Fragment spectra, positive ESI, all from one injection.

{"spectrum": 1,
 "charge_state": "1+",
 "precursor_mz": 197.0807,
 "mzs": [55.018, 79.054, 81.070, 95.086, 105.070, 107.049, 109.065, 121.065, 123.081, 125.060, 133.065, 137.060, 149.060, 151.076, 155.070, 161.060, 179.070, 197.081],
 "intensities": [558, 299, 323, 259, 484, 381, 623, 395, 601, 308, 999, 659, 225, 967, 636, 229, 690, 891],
 "label": ["C3H3O+", "C6H7+", "C6H9+", "C7H11+", "C8H9+ loss of C2H4O4", "C7H7O+ loss of C3H6O3", "C7H9O+ loss of C3H4O3", "C8H9O+ loss of C2H4O3", "C8H11O+ loss of C2H2O3", "C7H9O2+ loss of C3H4O2", "C9H9O+ loss of CH2O2 + H2O", "C8H9O2+ loss of C2H4O2", "C9H9O2+ loss of CH4O2", "C9H11O2+ loss of CH2O2", "C8H11O3+ loss of C2H2O", "C10H9O2+ loss of 2 H2O", "C10H11O3+ loss of H2O", "C10H13O4+ (precursor)"]}
Assignment: Ion formula C10H13O4+; adduct and structure open. (p = 0.99). Elutes at 73 s.

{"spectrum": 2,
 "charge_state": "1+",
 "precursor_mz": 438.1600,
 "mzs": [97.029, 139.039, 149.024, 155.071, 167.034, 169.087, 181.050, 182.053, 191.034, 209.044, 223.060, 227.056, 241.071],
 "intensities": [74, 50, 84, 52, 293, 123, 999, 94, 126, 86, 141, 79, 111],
 "label": ["C5H5O2+", "C7H7O3+", "C8H5O3+", "C8H11O3+", "C8H7O4+", "C9H13O3+", "C9H9O4+", "", "C10H7O4+", "C10H9O5+", "C11H11O5+", "C10H11O6+", "C11H13O6+"]}
Assignment: Likely formula C17H24O12 ([M+NH4]+, ion C17H28NO12+). Class: Prenol lipids. (p = 0.98). Elutes at 80 s.
Ranked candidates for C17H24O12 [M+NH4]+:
- 0.14 COC(=O)C1=COC(OC2OC(CO)C(O)C(O)C2O)C(=CCO)C1CC(=O)O
- 0.11 COC(=O)C1=COC(OC2OC(CO)C(O)C(O)C2O)C(C2CO2)C1CC(=O)O
- 0.05 COC(=O)C1=COC(OC2OC(CO)C(O)C(O)C2O)C(=CCO)C1C(=O)OC
- 0.70 something else

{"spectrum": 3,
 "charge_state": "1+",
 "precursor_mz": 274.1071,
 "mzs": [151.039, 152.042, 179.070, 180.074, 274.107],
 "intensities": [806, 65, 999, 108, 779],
 "label": ["C8H7O3+", "", "C10H11O3+ loss of C5H5NO", "", "C15H16NO4+ (precursor)"]}
Assignment: Level 4: C15H15NO4 | [M+H]+. Elutes at 92 s.

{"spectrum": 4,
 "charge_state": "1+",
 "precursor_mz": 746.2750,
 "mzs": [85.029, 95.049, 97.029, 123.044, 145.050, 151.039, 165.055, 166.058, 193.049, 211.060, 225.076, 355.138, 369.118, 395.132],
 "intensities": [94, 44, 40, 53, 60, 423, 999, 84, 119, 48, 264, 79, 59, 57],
 "label": ["C4H5O2+", "C6H7O+", "C5H5O2+", "C7H7O2+", "C6H9O4+", "C8H7O3+", "C9H9O3+", "", "C10H9O4+", "C10H11O5+", "C11H13O5+", "C17H23O8+", "C17H21O9+", ""]}
Assignment: Likely formula C29H44O21 ([M+NH4]+, ion C29H48NO21+). Class: Prenol lipids. (p = 0.96). Elutes at 102 s.

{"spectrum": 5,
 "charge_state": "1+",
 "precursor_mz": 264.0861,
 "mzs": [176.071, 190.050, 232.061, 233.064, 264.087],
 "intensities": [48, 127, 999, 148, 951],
 "label": ["C10H10NO2+ loss of C3H4O3", "C10H8NO3+ loss of C3H6O2", "C12H10NO4+ loss of CH4O", "", "C13H14NO5+ (precursor)"]}
Assignment: Tentative composition C13H14NO5+. (p = 0.58). Elutes at 90 s.

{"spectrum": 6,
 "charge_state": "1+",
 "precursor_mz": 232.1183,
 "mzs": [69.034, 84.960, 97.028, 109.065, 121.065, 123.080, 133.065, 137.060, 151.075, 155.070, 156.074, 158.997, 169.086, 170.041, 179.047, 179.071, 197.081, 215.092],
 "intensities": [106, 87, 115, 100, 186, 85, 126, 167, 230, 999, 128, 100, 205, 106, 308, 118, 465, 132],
 "label": ["C4H5O+", "", "C5H5O2+", "C7H9O+", "C8H9O+", "C8H11O+", "C9H9O+ loss of CH9NO4", "C8H9O2+ loss of C2H9NO3", "C9H11O2+ loss of CH7NO3", "C8H11O3+ loss of C2H7NO2", "", "", "C9H13O3+ loss of CH5NO2", "", "", "C10H11O3+ loss of 2 H2O + NH3", "C10H13O4+ loss of H2O + NH3", "C10H15O5+ loss of NH3"]}
Assignment: Likely formula C10H14O5 ([M+NH4]+, ion C10H18NO5+). (p = 0.91). Elutes at 80 s.

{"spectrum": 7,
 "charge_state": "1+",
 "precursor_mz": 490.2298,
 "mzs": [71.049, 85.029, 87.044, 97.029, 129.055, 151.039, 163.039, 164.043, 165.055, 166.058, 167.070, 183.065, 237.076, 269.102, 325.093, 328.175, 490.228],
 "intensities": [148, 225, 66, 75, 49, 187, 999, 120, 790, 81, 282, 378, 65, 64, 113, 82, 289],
 "label": ["C4H7O+", "C4H5O2+", "C4H7O2+", "C5H5O2+", "C6H9O3+", "C8H7O3+", "C9H7O3+", "", "C9H9O3+", "", "C9H11O3+", "C9H11O4+", "C12H13O5+", "C13H17O6+", "", "C16H26NO6+", "C22H36NO11+ (precursor)"]}
Assignment: Ion formula C22H36NO11+; adduct and structure open. (p = 0.99). Elutes at 91 s.
Ranked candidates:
- 0.14 C=CC1C(OC2OC(CO)C(O)C(O)C2O)OC=C(C(=O)OC)C1CC(=O)OCC[N+](C)(C)C as [M]+ (in silico)
- 0.13 C=C(C)CCOC(=O)CC1C(C(=O)OC)=COC(OC2OC(CO)C(O)C(O)C2O)C1=CC as [M+NH4]+
- 0.73 something else

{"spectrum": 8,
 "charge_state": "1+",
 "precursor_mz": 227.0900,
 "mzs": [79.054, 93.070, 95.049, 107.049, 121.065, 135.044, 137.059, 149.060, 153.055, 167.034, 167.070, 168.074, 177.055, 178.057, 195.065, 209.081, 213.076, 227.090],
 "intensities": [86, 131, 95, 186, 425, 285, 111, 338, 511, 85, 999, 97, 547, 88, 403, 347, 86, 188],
 "label": ["C6H7+", "C7H9+", "C6H7O+", "C7H7O+", "C8H9O+", "C8H7O2+ loss of C3H8O3", "C8H9O2+ loss of C3H6O3", "C9H9O2+ loss of C2H6O3", "C8H9O3+ loss of C3H6O2", "C8H7O4+ loss of C3H8O", "C9H11O3+ loss of C2H4O2", "", "C10H9O3+ loss of CH6O2", "", "C10H11O4+ loss of CH4O", "C11H13O4+ loss of H2O", "C10H13O5+ loss of CH2", "C11H15O5+ (precursor)"]}
Assignment: Ion formula C11H15O5+; adduct and structure open. (p = 1.00). Elutes at 76 s.

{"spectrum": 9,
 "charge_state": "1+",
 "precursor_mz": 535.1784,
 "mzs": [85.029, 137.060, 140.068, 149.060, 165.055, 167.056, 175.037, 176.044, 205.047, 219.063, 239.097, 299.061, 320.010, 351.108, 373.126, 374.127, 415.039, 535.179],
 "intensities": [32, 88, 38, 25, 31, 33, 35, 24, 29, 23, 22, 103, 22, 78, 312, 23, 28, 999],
 "label": ["C4H5O2+", "C8H9O2+", "", "C9H9O2+", "C9H9O3+", "C5H11O6+", "C8H8NaO3+", "", "C9H10NaO4+", "C10H12NaO4+", "", "C9H15O11+", "", "C17H19O8+", "C18H22NaO7+", "", "", "C24H32NaO12+ (precursor)"]}
Assignment: Ion formula C24H32NaO12+; adduct and structure open. (p = 0.94). Elutes at 100 s.

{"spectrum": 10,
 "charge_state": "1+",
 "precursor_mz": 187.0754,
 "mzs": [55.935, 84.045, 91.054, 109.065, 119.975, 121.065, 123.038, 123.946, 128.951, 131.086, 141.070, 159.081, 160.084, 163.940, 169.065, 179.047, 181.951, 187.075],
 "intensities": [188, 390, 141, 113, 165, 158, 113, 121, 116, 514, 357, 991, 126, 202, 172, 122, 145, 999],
 "label": ["", "", "C7H7+ loss of C5H4O2", "", "", "C8H9O+ loss of C4H2O", "", "", "", "C10H11+ loss of C2O2", "C11H9+ loss of CH2O2", "C11H11O+ loss of CO", "", "", "C12H9O+ loss of H2O", "", "", "C12H11O2+ (precursor)"]}
Assignment: Ion formula C12H11O2+; adduct and structure open. (p = 0.99). Elutes at 73 s.

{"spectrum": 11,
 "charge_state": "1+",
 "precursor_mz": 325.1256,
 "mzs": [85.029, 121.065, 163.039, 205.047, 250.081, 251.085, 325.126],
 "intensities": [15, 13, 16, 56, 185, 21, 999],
 "label": ["C4H5O2+", "C8H9O+", "C9H7O3+", "C9H10NaO4+", "C11H15NaO5+•", "", "C14H22NaO7+ (precursor)"]}
Assignment: Likely formula C14H22O7 ([M+Na]+, ion C14H22NaO7+). (p = 0.98). Elutes at 82 s.

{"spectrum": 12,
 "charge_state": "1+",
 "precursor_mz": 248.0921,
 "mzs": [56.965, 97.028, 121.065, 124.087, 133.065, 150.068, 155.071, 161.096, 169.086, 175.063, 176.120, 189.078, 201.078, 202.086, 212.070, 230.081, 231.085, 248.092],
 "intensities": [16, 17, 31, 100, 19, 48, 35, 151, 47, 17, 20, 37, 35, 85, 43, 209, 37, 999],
 "label": ["", "C5H5O2+", "C8H9O+", "", "C9H9O+", "C9H10O2+•", "C8H11O3+ loss of C5H3NO", "C11H13O+ loss of C2HNO3", "", "", "", "C11H11NO2+•", "C12H11NO2+•", "C12H12NO2+ loss of CH2O2", "C13H10NO2+ loss of 2 H2O", "C13H12NO3+ loss of H2O", "", "C13H14NO4+ (precursor)"]}
Assignment: Ion formula C13H14NO4+; adduct and structure open. (p = 0.99). Elutes at 84 s.

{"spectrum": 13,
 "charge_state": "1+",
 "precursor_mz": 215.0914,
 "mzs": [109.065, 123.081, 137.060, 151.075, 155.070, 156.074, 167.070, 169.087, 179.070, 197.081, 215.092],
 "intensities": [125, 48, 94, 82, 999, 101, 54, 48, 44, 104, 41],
 "label": ["C7H9O+", "C8H11O+ loss of C2H4O4", "C8H9O2+ loss of C2H6O3", "C9H11O2+ loss of CH2O2 + H2O", "C8H11O3+ loss of C2H4O2", "", "C9H11O3+ loss of CH4O2", "C9H13O3+ loss of CH2O2", "C10H11O3+ loss of 2 H2O", "C10H13O4+ loss of H2O", "C10H15O5+ (precursor)"]}
Assignment: Likely formula C10H14O5 ([M+H]+, ion C10H15O5+). (p = 0.97). Elutes at 93 s.

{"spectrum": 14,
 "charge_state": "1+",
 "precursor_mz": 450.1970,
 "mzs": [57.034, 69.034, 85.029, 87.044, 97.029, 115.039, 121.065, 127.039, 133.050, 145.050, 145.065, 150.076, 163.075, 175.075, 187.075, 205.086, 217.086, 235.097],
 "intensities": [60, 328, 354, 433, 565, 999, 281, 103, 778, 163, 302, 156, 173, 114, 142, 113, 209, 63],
 "label": ["C3H5O+", "C4H5O+", "C4H5O2+", "C4H7O2+", "C5H5O2+", "C5H7O3+", "C8H9O+", "C6H7O3+", "C5H9O4+", "C6H9O4+", "C10H9O+", "C5H12NO4+", "C10H11O2+", "C11H11O2+", "C12H11O2+", "C12H13O3+", "C13H13O3+", "C13H15O4+"]}
Assignment: [M+NH4]+ of C19H28O11: osmanthuside H, OCC1(O)COC(OCC2OC(OCCc3ccc(O)cc3)C(O)C(O)C2O)C1O, or an isomer much like it. Class: Phenols. (p = 0.92). Elutes at 96 s.

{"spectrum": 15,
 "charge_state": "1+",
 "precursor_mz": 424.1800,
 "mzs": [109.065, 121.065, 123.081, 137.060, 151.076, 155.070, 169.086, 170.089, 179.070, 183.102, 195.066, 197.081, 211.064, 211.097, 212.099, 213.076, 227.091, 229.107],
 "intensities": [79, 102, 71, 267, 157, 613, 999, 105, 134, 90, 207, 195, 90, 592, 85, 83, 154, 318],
 "label": ["C7H9O+", "C8H9O+", "C8H11O+", "C8H9O2+", "C9H11O2+", "C8H11O3+", "C9H13O3+", "", "C10H11O3+", "C10H15O3+", "C10H11O4+", "C10H13O4+", "", "C11H15O4+", "", "C10H13O5+", "C11H15O5+", "C11H17O5+"]}
Assignment: Likely formula C17H26O11 ([M+NH4]+, ion C17H30NO11+). (p = 0.94). Elutes at 77 s.

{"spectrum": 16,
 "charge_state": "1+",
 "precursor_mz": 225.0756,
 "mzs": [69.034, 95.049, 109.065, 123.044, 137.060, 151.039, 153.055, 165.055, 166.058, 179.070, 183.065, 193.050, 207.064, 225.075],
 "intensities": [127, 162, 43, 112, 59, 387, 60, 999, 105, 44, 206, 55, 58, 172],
 "label": ["C4H5O+", "C6H7O+", "C7H9O+", "C7H7O2+", "C8H9O2+ loss of C3H4O3", "C8H7O3+ loss of C3H6O2", "C8H9O3+ loss of C3H4O2", "C9H9O3+ loss of C2H4O2", "", "C10H11O3+ loss of CH2O2", "C9H11O4+ loss of C2H2O", "C10H9O4+ loss of CH4O", "C11H11O4+ loss of H2O", "C11H13O5+ (precursor)"]}
Assignment: Ion formula C11H13O5+; adduct and structure open. (p = 1.00). Elutes at 99 s.

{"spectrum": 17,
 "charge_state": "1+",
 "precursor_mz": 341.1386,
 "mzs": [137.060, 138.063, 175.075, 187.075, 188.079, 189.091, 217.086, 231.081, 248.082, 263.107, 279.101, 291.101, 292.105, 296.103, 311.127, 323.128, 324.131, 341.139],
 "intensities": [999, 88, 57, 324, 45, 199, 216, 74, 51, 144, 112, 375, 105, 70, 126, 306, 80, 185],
 "label": ["C8H9O2+", "", "C11H11O2+", "C12H11O2+", "", "C12H13O2+", "C13H13O3+", "C17H11O+", "", "C18H15O2+ loss of C2H6O3", "C18H15O3+ loss of C2H6O2", "C19H15O3+ loss of CH6O2", "", "", "C19H19O4+ loss of CH2O", "C20H19O4+ loss of H2O", "", "C20H21O5+ (precursor)"]}
Assignment: Ion formula C20H21O5+; adduct and structure open. (p = 1.00). Elutes at 103 s.

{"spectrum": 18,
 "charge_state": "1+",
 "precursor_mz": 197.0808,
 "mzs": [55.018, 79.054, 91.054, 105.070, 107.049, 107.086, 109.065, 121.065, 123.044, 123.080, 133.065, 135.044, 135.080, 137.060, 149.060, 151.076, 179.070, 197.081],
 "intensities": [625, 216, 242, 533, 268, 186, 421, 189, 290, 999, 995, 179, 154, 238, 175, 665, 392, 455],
 "label": ["C3H3O+", "C6H7+", "C7H7+", "C8H9+ loss of C2H4O4", "C7H7O+ loss of C3H6O3", "C8H11+ loss of C2H2O4", "C7H9O+ loss of C3H4O3", "C8H9O+ loss of C2H4O3", "C7H7O2+ loss of C3H6O2", "C8H11O+ loss of C2H2O3", "C9H9O+ loss of CH2O2 + H2O", "", "C9H11O+ loss of CH2O3", "C8H9O2+ loss of C2H4O2", "", "C9H11O2+ loss of CH2O2", "C10H11O3+ loss of H2O", "C10H13O4+ (precursor)"]}
Assignment: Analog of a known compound (CC(C(=O)O)=C1CCC2(C)CCC(=O)C(C)C2C1=O); mass difference -68.0626, -C5H8. That gives C10H12O4 ([M+H]+). Treat the relationship as a lead only. Elutes at 96 s.

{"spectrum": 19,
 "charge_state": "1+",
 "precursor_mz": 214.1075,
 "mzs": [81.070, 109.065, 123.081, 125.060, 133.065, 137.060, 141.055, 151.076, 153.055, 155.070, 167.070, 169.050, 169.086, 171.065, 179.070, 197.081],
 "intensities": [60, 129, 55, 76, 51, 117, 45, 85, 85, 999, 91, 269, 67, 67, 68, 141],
 "label": ["C6H9+", "C7H9O+", "C8H11O+ loss of C2H5NO3", "C7H9O2+ loss of C3H7NO2", "C9H9O+ loss of CH7NO3", "C8H9O2+ loss of C2H7NO2", "C7H9O3+ loss of C3H7NO", "C9H11O2+ loss of CH5NO2", "C8H9O3+ loss of C2H7NO", "C8H11O3+ loss of C2H5NO", "C9H11O3+ loss of CH5NO", "C8H9O4+ loss of C2H7N", "C9H13O3+ loss of CH3NO", "C8H11O4+ loss of C2H5N", "C10H11O3+ loss of H2O + NH3", "C10H13O4+ loss of NH3"]}
Assignment: Ion formula C10H16NO4+; adduct and structure open. (p = 1.00). Elutes at 85 s.

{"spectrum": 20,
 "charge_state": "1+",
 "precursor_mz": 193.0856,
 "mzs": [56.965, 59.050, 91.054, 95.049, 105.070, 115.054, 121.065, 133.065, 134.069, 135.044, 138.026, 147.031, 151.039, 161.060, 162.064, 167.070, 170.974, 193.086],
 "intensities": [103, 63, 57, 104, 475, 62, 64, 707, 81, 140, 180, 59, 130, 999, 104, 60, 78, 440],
 "label": ["", "C3H7O+", "C7H7+", "C6H7O+ loss of C5H6O2", "C8H9+ loss of C3H4O3", "C9H7+ loss of C2H6O3", "C8H9O+ loss of C3H4O2", "C9H9O+ loss of C2H4O2", "", "C8H7O2+ loss of C3H6O", "", "", "C8H7O3+ loss of C3H6", "C10H9O2+ loss of CH4O", "", "C9H11O3+ loss of C2H2", "", "C11H13O3+ (precursor)"]}
Assignment: Ion formula C11H13O3+; adduct and structure open. (p = 1.00). Elutes at 88 s.

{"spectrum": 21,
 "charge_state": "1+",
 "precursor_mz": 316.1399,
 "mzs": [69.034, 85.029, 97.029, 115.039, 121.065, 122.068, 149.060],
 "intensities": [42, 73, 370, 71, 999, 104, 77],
 "label": ["C4H5O+", "C4H5O2+", "C5H5O2+", "C5H7O3+", "C8H9O+", "", "C9H9O2+"]}
Assignment: Likely formula C14H18O7 ([M+NH4]+, ion C14H22NO7+). (p = 0.90). Elutes at 91 s.

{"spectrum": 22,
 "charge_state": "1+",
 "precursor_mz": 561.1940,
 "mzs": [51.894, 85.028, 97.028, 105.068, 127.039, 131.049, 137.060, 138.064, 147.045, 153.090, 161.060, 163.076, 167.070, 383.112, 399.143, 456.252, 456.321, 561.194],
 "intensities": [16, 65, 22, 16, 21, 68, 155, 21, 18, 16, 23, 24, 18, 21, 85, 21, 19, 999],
 "label": ["", "C4H5O2+", "C5H5O2+", "", "C6H7O3+", "C9H7O+", "C8H9O2+", "", "C9H7O2+", "C9H13O2+", "C10H9O2+", "C10H11O2+", "C9H11O3+", "C19H20NaO7+", "C20H24NaO7+", "", "", "C26H34NaO12+ (precursor)"]}
Assignment: Likely formula C26H34O12 ([M+Na]+, ion C26H34NaO12+). (p = 0.97). Elutes at 101 s.
Ranked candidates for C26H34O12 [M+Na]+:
- 0.21 Olivil 4'-O-glucoside, COc1cc(C2OCC(O)(Cc3ccc(OC4OC(CO)C(O)C(O)C4O)c(OC)c3)C2CO)ccc1O
- 0.09 olivil 4-O-glucopyranoside, COc1cc(CC2(O)COC(c3ccc(OC4OC(CO)C(O)C(O)C4O)c(OC)c3)C2CO)ccc1O
- 0.70 something else

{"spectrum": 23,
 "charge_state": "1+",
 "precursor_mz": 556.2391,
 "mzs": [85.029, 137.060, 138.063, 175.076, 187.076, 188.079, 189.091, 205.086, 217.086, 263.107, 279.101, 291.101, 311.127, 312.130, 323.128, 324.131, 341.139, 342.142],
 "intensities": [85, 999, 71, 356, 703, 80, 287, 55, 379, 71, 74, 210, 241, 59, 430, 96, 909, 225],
 "label": ["C4H5O2+", "C8H9O2+", "", "C11H11O2+", "C12H11O2+", "", "C12H13O2+", "C12H13O3+", "C13H13O3+", "C18H15O2+", "C18H15O3+", "C19H15O3+", "", "", "", "", "", ""]}
Assignment: [M+NH4]+ of C26H34O12: COc1cc(C(O)C2COC(c3ccc(OC4OC(CO)C(O)C(O)C4O)c(OC)c3)C2CO)ccc1O, or an isomer much like it. Class: Lignan glycosides. (p = 0.92). Elutes at 103 s.
Ranked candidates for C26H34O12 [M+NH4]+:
- 0.08 olivil 4-O-glucopyranoside, COc1cc(CC2(O)COC(c3ccc(OC4OC(CO)C(O)C(O)C4O)c(OC)c3)C2CO)ccc1O
- 0.08 COc1cc(C(O)C2COC(c3ccc(OC4OC(CO)C(O)C(O)C4O)c(OC)c3)C2CO)ccc1O
- 0.06 Olivil 4'-O-glucoside, COc1cc(C2OCC(O)(Cc3ccc(OC4OC(CO)C(O)C(O)C4O)c(OC)c3)C2CO)ccc1O
- 0.05 COc1cc2c(cc1O)CC(O)(CO)C(CO)C2c1ccc(OC2OC(CO)C(O)C(O)C2O)c(OC)c1
- 0.04 Tanegoside (Not validated), COc1cc(C2OCC(C(OC3OC(CO)C(O)C(O)C3O)c3ccc(O)c(OC)c3)C2CO)ccc1O
- 0.69 something else

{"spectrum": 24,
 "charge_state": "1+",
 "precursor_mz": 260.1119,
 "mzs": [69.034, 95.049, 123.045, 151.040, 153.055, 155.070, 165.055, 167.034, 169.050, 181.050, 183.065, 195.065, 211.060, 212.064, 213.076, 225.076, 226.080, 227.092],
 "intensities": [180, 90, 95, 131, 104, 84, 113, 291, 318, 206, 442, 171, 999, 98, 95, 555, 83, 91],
 "label": ["C4H5O+", "C6H7O+", "C7H7O2+", "C8H7O3+", "C8H9O3+", "C8H11O3+", "C9H9O3+ loss of C2H9NO3", "C8H7O4+ loss of C3H11NO2", "C8H9O4+ loss of C3H9NO2", "C9H9O4+ loss of C2H9NO2", "C9H11O4+ loss of C2H7NO2", "C10H11O4+ loss of CH7NO2", "C10H11O5+ loss of CH7NO", "", "C10H13O5+ loss of CH5NO", "C11H13O5+ loss of H2O + NH3", "", ""]}
Assignment: Likely formula C11H14O6 ([M+NH4]+, ion C11H18NO6+). (p = 0.99). Elutes at 99 s.
Ranked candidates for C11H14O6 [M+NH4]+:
- 0.13 Elenolic acid, COC(=O)C1=COC(C)C(C=O)C1CC(=O)O
- 0.87 something else

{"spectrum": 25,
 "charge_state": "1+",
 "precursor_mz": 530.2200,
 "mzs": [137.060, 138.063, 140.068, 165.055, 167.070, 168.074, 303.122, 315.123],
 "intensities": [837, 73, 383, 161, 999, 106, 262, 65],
 "label": ["C8H9O2+", "", "", "C9H9O3+", "C9H11O3+", "", "C17H19O5+", ""]}
Assignment: Likely formula C24H32O12 ([M+NH4]+, ion C24H36NO12+). (p = 0.97). Elutes at 85 s.

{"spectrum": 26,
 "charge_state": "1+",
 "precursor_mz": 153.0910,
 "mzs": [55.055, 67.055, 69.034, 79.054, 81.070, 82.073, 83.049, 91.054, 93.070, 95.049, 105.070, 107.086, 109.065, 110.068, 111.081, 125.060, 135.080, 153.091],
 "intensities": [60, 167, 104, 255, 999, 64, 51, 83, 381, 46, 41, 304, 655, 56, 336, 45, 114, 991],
 "label": ["C4H7+ loss of C5H6O2", "C5H7+ loss of C4H6O2", "C4H5O+ loss of C5H8O", "C6H7+ loss of C3H6O2", "C6H9+ loss of C3H4O2", "", "C5H7O+ loss of C4H6O", "C7H7+ loss of C2H6O2", "C7H9+ loss of C2H4O2", "C6H7O+ loss of C3H6O", "C8H9+ loss of CH4O2", "C8H11+ loss of CH2O2", "C7H9O+ loss of C2H4O", "", "C7H11O+ loss of C2H2O", "C7H9O2+ loss of C2H4", "C9H11O+ loss of H2O", "C9H13O2+ (precursor)"]}
Assignment: Ion formula C9H13O2+; adduct and structure open. (p = 1.00). Elutes at 99 s.

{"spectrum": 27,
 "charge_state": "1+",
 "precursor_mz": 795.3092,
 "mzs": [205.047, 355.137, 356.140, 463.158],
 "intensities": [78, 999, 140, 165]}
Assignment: Unknown. Elutes at 101 s.

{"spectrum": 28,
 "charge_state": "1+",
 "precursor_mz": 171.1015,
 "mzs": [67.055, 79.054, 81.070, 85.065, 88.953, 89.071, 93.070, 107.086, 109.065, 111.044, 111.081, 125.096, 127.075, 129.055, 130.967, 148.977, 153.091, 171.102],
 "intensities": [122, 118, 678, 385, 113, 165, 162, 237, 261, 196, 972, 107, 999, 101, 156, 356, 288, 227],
 "label": ["C5H7+", "C6H7+ loss of C3H8O3", "C6H9+ loss of C3H6O3", "C5H9O+ loss of C4H6O2", "", "", "C7H9+ loss of C2H6O3", "C8H11+ loss of CH2O2 + H2O", "C7H9O+ loss of C2H6O2", "C6H7O2+ loss of C3H8O", "C7H11O+ loss of C2H4O2", "C8H13O+ loss of CH2O2", "C7H11O2+ loss of C2H4O", "C6H9O3+ loss of C3H6", "", "", "C9H13O2+ loss of H2O", "C9H15O3+ (precursor)"]}
Assignment: Ion formula C9H15O3+; adduct and structure open. (p = 1.00). Elutes at 91 s.

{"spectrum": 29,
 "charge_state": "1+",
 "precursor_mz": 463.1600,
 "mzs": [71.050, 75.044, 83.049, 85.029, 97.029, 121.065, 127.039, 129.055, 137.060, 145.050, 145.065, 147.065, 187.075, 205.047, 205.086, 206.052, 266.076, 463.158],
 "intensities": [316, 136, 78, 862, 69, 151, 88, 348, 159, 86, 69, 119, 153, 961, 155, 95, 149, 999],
 "label": ["C4H7O+", "C3H7O2+", "C5H7O+", "C4H5O2+", "C5H5O2+", "C8H9O+", "C6H7O3+", "C6H9O3+", "C8H9O2+", "C6H9O4+", "C10H9O+", "C6H11O4+", "C12H11O2+", "C9H10NaO4+", "C12H13O3+", "", "C11H15NaO6+•", "C21H28NaO10+ (precursor)"]}
Assignment: Likely formula C21H28O10 ([M+Na]+, ion C21H28NaO10+). (p = 0.93). Elutes at 98 s.
Ranked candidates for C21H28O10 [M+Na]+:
- 0.35 COc1cc(C(O)C(CO)Oc2c(OC)cc(C(O)C(O)CO)cc2OC)ccc1O
- 0.65 something else

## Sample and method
Mass spectrometer: Q Exactive
Run type: medium control
Material: bedding
Study: ONR RatStudy
